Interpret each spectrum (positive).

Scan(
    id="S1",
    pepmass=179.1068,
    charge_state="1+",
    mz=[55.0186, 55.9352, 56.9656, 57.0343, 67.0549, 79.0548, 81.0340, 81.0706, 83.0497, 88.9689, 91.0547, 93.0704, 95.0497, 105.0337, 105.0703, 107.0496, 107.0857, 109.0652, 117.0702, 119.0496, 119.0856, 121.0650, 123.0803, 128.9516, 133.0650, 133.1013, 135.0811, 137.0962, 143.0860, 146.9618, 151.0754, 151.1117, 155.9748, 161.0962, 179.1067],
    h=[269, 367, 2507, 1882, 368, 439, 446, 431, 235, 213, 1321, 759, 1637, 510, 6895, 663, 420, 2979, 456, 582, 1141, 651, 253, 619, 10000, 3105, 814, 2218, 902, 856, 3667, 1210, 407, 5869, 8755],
    ann=["", "", "", "C3H5O+", "", "C6H7+", "C5H5O+ (loss of C6H10O)", "C6H9+ (loss of C5H6O2)", "", "", "C7H7+ (loss of C4H8O2)", "C7H9+ (loss of C4H6O2)", "C6H7O+ (loss of C5H8O)", "C7H5O+ (loss of C4H10O)", "C8H9+ (loss of C3H6O2)", "C7H7O+ (loss of C4H8O)", "C8H11+ (loss of C3H4O2)", "C7H9O+ (loss of C4H6O)", "C9H9+ (loss of C2H6O2)", "C8H7O+ (loss of C3H8O)", "C9H11+ (loss of C2H4O2)", "C8H9O+ (loss of C3H6O)", "", "", "C9H9O+ (loss of C2H6O)", "C10H13+ (loss of CH2O2)", "C9H11O+ (loss of C2H4O)", "C9H13O+ (loss of C2H2O)", "C11H11+ (loss of 2 H2O)", "", "C9H11O2+ (loss of C2H4)", "C10H15O+ (loss of CO)", "", "C11H13O+ (loss of H2O)", "C11H15O2+ (precursor)"]
)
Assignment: Ion C11H15O2+, likely [M+H]+ of C11H14O2; structure open. Estimated probability 0.96. RT 3.0 min.

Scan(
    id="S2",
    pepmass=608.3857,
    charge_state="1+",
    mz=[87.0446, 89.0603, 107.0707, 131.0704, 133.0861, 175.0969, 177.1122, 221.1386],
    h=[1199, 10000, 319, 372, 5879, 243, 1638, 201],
    ann=["C4H7O2+", "C4H9O2+", "", "", "C6H13O3+", "", "C8H17O4+", "C10H21O5+"]
)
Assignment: Formula C26H54O14, ion [M+NH4]+. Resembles HO-PEG13-OH (O(CCO)CCOCCOCCOCCOCCOCCOCCOCCOCCOCCOCCOCCO) but not peak for peak; possibly an isomer. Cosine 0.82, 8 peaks. RT 3.0 min.

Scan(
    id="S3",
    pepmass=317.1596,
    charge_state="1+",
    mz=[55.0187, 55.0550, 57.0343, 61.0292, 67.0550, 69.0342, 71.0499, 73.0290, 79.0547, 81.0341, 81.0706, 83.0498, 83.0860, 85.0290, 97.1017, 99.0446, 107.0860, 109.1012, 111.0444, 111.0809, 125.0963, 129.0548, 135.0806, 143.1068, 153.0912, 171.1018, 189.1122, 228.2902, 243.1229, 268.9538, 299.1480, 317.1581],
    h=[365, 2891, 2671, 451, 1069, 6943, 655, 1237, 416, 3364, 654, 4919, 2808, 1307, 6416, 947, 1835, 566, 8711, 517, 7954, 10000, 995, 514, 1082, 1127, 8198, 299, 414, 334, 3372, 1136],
    ann=["", "C4H7+", "C3H5O+", "C2H5O2+", "C5H7+", "C4H5O+", "C4H7O+", "C3H5O2+", "C6H7+", "C5H5O+", "C6H9+", "C5H7O+", "C6H11+", "C4H5O2+", "C7H13+", "C5H7O2+", "C8H11+", "C8H13+", "C6H7O2+", "C7H11O+", "C8H13O+", "C6H9O3+", "C9H11O+", "C8H15O2+", "C9H13O2+", "C9H15O3+", "C9H17O4+", "", "C12H19O5+ (loss of C3H6O2)", "", "", "C15H25O7+ (precursor)"]
)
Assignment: Ion formula C15H25O7+; adduct and structure open. Estimated probability 0.99. RT 3.1 min.

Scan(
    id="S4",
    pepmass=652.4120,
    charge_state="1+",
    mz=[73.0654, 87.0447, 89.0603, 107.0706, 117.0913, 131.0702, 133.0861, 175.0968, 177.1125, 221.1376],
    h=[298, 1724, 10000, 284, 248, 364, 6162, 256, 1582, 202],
    ann=["C4H9O+", "C4H7O2+", "C4H9O2+", "", "C6H13O2+", "C6H11O3+", "C6H13O3+", "C8H15O4+", "C8H17O4+", ""]
)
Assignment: Tentative: HO-PEG14-OH (C28H58O15, [M+NH4]+), OCCOCCOCCOCCOCCOCCOCCOCCOCCOCCOCCOCCOCCOCCO, or a close isomer. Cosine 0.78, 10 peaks. RT 3.1 min.

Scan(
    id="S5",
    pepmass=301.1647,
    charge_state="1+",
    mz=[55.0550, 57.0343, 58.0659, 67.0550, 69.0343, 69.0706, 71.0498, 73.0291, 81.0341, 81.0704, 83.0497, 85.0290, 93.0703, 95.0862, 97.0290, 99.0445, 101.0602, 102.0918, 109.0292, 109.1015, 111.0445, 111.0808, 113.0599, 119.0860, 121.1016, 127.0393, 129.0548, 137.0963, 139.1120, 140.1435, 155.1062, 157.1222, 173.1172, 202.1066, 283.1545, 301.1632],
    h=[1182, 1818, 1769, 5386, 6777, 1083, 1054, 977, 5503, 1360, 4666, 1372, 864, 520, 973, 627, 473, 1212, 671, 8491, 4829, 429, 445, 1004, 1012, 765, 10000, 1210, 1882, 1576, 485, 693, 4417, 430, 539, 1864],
    ann=["C4H7+", "C3H5O+", "", "C5H7+", "C4H5O+", "C5H9+", "C4H7O+", "C3H5O2+", "C5H5O+", "C6H9+", "C5H7O+", "C4H5O2+", "C7H9+", "C7H11+", "C5H5O2+", "C5H7O2+", "C5H9O2+", "", "C6H5O2+", "C8H13+", "C6H7O2+", "C7H11O+", "C6H9O2+", "C9H11+", "C9H13+", "C6H7O3+", "C6H9O3+", "C9H13O+", "C9H15O+", "", "", "C9H17O2+", "C9H17O3+", "", "C15H23O5+ (loss of H2O)", "C15H25O6+ (precursor)"]
)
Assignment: Ion formula C15H25O6+; adduct and structure open. Estimated probability 0.97. RT 3.2 min.

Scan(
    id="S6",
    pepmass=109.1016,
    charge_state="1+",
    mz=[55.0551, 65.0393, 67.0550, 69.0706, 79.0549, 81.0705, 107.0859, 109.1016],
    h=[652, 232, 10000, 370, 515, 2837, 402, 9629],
    ann=["C4H7+ (loss of C4H6)", "", "C5H7+ (loss of C3H6)", "", "C6H7+ (loss of C2H6)", "C6H9+ (loss of C2H4)", "", "C8H13+ (precursor)"]
)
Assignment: Ion formula C8H13+; adduct and structure open. Estimated probability 1.00. RT 3.2 min.

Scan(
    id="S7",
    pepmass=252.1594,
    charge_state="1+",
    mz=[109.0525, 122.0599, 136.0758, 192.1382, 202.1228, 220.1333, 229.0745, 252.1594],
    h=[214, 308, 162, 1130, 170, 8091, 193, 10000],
    ann=["", "", "", "C12H18NO+ (loss of C2H4O2)", "", "C13H18NO2+ (loss of CH4O)", "", "C14H22NO3+ (precursor)"]
)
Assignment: Ion C14H22NO3+, likely [M+H]+ of C14H21NO3; structure open. Estimated probability 0.99. RT 3.3 min.
Structure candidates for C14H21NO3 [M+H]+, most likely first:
10% COC(=O)CCCCCCCc1ccc(O)cn1 (in silico)
90% other

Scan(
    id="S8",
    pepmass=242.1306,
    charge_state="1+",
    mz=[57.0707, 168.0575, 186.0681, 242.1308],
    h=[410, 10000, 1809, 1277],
    ann=["C4H9+", "C9H11ClN+ (loss of C4H10O)", "C9H13ClNO+ (loss of C4H8)", "C13H21ClNO+ (precursor)"]
)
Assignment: threo-Dihydrobupropion, C13H20ClNO, [M+H]+, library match (level 2). SMILES CC(NC(C)(C)C)C(O)c1cccc(Cl)c1. RT 3.3 min.

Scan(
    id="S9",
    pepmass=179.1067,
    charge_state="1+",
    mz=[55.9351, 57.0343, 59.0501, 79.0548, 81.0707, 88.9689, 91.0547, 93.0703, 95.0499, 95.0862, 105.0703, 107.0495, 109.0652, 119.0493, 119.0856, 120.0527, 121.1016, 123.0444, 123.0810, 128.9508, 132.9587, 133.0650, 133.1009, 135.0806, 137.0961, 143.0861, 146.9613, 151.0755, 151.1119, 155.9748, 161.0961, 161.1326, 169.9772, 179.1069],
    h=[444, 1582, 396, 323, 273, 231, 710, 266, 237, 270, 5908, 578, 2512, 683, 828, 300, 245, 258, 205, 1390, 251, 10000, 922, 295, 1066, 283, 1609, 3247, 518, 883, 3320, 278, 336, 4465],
    ann=["", "C3H5O+", "", "", "", "", "C7H7+ (loss of C4H8O2)", "", "", "", "C8H9+ (loss of C3H6O2)", "C7H7O+ (loss of C4H8O)", "C7H9O+ (loss of C4H6O)", "C8H7O+ (loss of C3H8O)", "C9H11+ (loss of C2H4O2)", "", "", "", "", "", "", "C9H9O+ (loss of C2H6O)", "C10H13+ (loss of CH2O2)", "", "C9H13O+ (loss of C2H2O)", "", "", "C9H11O2+ (loss of C2H4)", "C10H15O+ (loss of CO)", "", "C11H13O+ (loss of H2O)", "", "", "C11H15O2+ (precursor)"]
)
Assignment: Ion C11H15O2+, likely [M+H]+ of C11H14O2; structure open. Estimated probability 0.97. RT 3.3 min.

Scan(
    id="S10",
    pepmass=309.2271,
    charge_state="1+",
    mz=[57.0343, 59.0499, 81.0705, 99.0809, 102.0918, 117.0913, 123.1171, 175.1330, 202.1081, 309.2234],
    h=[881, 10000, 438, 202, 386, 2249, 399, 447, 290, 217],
    ann=["C3H5O+", "C3H7O+", "C6H9+", "", "", "C6H13O2+", "", "C9H19O3+", "", ""]
)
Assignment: Ion C15H33O6+, likely [M+H]+ of C15H32O6; structure open. Estimated probability 0.97. RT 3.4 min.
Structure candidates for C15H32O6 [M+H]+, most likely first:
28% PPG (5), CC(O)COC(C)COC(C)COC(C)COC(C)CO
8% CC(O)COCC(C)OC(C)COCC(C)OC(C)CO
4% CC(O)COC(C)COCC(C)OCC(C)OCC(C)O
3% OCCCOCCCOCCCOCCCOCCCO
57% other

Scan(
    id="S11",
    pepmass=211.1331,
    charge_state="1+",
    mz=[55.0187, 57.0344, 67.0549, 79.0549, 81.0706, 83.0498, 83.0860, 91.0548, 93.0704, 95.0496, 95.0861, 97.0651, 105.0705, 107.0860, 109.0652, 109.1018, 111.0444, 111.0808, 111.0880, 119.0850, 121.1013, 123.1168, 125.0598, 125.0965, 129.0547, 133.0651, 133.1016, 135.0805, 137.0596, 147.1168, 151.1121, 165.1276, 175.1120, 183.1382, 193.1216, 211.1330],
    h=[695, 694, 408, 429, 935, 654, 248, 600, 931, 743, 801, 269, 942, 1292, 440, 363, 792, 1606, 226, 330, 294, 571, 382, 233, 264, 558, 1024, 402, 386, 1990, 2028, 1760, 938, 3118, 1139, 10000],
    ann=["C3H3O+", "C3H5O+", "C5H7+", "C6H7+", "C6H9+", "C5H7O+", "C6H11+", "C7H7+", "C7H9+", "C6H7O+", "C7H11+", "C6H9O+", "C8H9+", "C8H11+", "C7H9O+", "C8H13+", "C6H7O2+", "C7H11O+", "", "C9H11+ (loss of C3H8O3)", "C9H13+ (loss of C3H6O3)", "", "C7H9O2+ (loss of C5H10O)", "C8H13O+ (loss of C4H6O2)", "C6H9O3+ (loss of C6H10)", "C9H9O+ (loss of C3H10O2)", "C10H13+ (loss of C2H6O3)", "C9H11O+ (loss of C3H8O2)", "C8H9O2+ (loss of C4H10O)", "C11H15+ (loss of CH2O2 + H2O)", "C10H15O+ (loss of C2H4O2)", "C11H17O+ (loss of CH2O2)", "C12H15O+ (loss of 2 H2O)", "C11H19O2+ (loss of CO)", "", "C12H19O3+ (precursor)"]
)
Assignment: Ion formula C12H19O3+; adduct and structure open. Estimated probability 1.00. RT 3.5 min.

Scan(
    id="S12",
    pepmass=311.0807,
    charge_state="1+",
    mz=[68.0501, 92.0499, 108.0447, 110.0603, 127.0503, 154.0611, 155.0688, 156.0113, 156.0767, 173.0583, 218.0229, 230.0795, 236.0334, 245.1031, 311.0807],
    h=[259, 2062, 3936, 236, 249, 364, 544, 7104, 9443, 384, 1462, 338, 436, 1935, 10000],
    ann=["", "C6H6N+", "C6H6NO+", "C6H8NO+", "C5H7N2O2+", "C6H8N3O2+", "", "C6H6NO2S+", "C6H10N3O2+", "", "C6H8N3O4S+ (loss of C6H7N)", "", "", "", "C12H15N4O4S+ (precursor)"]
)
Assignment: Sulfadimethoxine, C12H14N4O4S, [M+H]+, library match (level 2). SMILES COc1cc(NS(=O)(=O)c2ccc(N)cc2)nc(OC)n1 The isomer Sulfadoxine (COc1ncnc(NS(=O)(=O)c2ccc(N)cc2)c1OC) fits about as well. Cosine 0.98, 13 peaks. RT 3.6 min.

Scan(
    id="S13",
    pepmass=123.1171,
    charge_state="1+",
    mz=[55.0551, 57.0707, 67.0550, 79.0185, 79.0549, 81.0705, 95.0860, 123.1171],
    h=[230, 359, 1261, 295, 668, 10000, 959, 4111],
    ann=["", "", "C5H7+ (loss of C4H8)", "", "C6H7+ (loss of C3H8)", "C6H9+ (loss of C3H6)", "C7H11+ (loss of C2H4)", ""]
)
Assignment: Ion formula C9H15+; adduct and structure open. Estimated probability 1.00. RT 3.8 min.

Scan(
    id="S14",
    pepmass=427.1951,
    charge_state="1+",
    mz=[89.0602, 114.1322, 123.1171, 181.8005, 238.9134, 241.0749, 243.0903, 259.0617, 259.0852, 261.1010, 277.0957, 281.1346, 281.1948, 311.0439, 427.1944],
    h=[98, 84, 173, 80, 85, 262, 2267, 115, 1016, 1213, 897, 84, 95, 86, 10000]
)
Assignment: Unassigned. RT 3.8 min.

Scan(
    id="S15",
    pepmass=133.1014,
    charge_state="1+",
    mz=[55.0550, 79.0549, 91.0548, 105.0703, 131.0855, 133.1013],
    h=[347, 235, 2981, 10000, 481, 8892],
    ann=["", "", "C7H7+ (loss of C3H6)", "C8H9+ (loss of C2H4)", "", "C10H13+ (precursor)"]
)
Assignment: Ion formula C10H13+; adduct and structure open. Estimated probability 1.00. RT 3.8 min.

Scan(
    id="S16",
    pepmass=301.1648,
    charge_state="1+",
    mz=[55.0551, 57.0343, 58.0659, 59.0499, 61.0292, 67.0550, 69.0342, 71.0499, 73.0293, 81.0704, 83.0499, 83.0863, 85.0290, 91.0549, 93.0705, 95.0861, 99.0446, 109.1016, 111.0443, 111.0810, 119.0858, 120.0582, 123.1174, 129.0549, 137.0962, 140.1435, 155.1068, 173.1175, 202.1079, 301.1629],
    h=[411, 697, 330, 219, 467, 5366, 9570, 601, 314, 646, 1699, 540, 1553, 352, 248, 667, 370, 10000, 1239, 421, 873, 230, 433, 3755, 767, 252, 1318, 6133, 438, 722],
    ann=["C4H7+", "C3H5O+", "", "", "C2H5O2+", "C5H7+", "C4H5O+", "C4H7O+", "", "C6H9+", "C5H7O+", "C6H11+", "C4H5O2+", "", "", "C7H11+", "", "C8H13+", "C6H7O2+", "C7H11O+", "C9H11+", "", "", "C6H9O3+", "C9H13O+", "", "C9H15O2+", "C9H17O3+", "", "C15H25O6+ (precursor)"]
)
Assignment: Ion formula C15H25O6+; adduct and structure open. Estimated probability 0.97. RT 3.8 min.

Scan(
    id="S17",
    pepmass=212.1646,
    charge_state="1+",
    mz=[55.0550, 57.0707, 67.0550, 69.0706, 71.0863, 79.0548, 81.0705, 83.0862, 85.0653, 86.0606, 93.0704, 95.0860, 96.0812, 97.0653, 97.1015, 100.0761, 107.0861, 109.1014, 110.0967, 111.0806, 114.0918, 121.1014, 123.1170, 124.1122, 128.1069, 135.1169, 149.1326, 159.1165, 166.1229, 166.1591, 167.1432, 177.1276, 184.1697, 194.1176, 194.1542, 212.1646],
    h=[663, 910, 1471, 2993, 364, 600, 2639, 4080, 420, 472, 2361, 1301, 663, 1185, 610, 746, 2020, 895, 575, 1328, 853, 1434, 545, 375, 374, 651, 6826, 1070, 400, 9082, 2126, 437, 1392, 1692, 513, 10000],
    ann=["C4H7+", "C4H9+", "C5H7+", "C5H9+", "C5H11+", "C6H7+", "C6H9+", "C6H11+", "C5H9O+", "", "C7H9+", "C7H11+", "C6H10N+", "C6H9O+", "C7H13+", "", "C8H11+", "C8H13+", "C7H12N+", "C7H11O+", "C6H12NO+ (loss of C6H10O)", "C9H13+ (loss of C3H9NO2)", "", "C8H14N+ (loss of C4H8O2)", "", "C10H15+ (loss of C2H7NO2)", "C11H17+ (loss of CH5NO2)", "C12H15+ (loss of 2 H2O + NH3)", "", "C11H20N+ (loss of CH2O2)", "C11H19O+ (loss of CH3NO)", "", "", "", "", "C12H22NO2+ (precursor)"]
)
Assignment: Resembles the [M+H-H2O]+ spectrum of Dodecanedioic acid (O=C(O)CCCCCCCCCCC(=O)O, m/z 213.1485); the precursor differs by +HN -O. That gives C12H22NO2+. The link is tentative. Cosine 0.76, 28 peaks. RT 4.0 min.

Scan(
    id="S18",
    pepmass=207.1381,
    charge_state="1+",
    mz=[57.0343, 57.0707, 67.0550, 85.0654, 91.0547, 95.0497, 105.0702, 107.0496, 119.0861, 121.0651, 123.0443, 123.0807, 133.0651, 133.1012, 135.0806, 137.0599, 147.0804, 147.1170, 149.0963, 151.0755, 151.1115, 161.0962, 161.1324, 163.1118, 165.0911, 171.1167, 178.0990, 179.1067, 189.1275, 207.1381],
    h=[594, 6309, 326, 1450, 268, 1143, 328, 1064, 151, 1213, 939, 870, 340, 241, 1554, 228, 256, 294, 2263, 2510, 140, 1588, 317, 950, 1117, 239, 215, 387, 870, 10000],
    ann=["C3H5O+", "C4H9+", "C5H7+", "C5H9O+", "C7H7+", "C6H7O+", "C8H9+", "C7H7O+", "", "C8H9O+ (loss of C5H10O)", "C7H7O2+ (loss of C6H12)", "C8H11O+ (loss of C5H8O)", "C9H9O+ (loss of C4H10O)", "", "C9H11O+ (loss of C4H8O)", "", "C10H11O+ (loss of C3H8O)", "C11H15+ (loss of C2H4O2)", "C10H13O+ (loss of C3H6O)", "C9H11O2+ (loss of C4H8)", "", "C11H13O+ (loss of C2H6O)", "C12H17+ (loss of CH2O2)", "C11H15O+ (loss of C2H4O)", "C10H13O2+ (loss of C3H6)", "", "", "C11H15O2+ (loss of C2H4)", "C13H17O+ (loss of H2O)", "C13H19O2+ (precursor)"]
)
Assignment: Ion C13H19O2+, likely [M+H]+ of C13H18O2; structure open. Estimated probability 0.93. RT 4.0 min.

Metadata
Organism: Homo sapiens
MS platform: Q Exactive
Material: cerebrospinal fluid
Method: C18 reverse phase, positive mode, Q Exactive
Clinical group: healthy
Extract: methanol-water (4:1)
Study: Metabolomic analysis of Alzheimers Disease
